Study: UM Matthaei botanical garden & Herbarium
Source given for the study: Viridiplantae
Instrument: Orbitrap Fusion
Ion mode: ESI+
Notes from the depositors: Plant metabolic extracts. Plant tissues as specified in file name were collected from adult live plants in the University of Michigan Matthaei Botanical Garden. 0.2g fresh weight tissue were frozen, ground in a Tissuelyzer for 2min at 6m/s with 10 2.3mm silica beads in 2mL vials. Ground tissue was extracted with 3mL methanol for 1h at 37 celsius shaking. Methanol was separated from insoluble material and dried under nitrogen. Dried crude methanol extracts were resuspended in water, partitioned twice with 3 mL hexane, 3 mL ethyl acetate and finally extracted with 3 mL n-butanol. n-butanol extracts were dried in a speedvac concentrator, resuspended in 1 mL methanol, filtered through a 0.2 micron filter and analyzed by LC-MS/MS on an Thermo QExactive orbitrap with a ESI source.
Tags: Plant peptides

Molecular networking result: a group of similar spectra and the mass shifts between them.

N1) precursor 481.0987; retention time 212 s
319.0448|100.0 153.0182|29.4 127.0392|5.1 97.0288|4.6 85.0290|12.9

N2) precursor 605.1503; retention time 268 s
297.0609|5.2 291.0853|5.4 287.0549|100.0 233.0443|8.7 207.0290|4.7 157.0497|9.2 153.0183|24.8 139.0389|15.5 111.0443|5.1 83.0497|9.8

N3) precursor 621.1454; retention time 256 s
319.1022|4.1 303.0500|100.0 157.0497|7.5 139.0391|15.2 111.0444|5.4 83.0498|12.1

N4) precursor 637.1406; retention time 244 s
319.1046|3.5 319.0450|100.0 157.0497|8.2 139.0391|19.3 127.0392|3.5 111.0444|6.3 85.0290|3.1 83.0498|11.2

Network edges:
N4 - N1: 156.0419 (+C7H8O4)
N4 - N3: 15.9952 (+O)
N4 - N2: 31.9904 (+O2)

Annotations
N1: Formula C21H20O13, ion [M+H]+. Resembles Myricetin-3-O-galactoside (O=c1c(OC2OC(CO)C(O)C(O)C2O)c(-c2cc(O)c(O)c(O)c2)oc2cc(O)cc(O)c12) but not peak for peak; possibly an isomer.
N4: Assigned ions: 319.0450 C15H11O8+, 139.0391 C7H7O3+, 83.0498 C5H7O+. Composition C28H29O17+; not identified further.
N3: Composition C28H29O16+; not identified further. Class: Flavonoids.
N2: Composition C28H29O15+; not identified further. Class: Flavonoids.
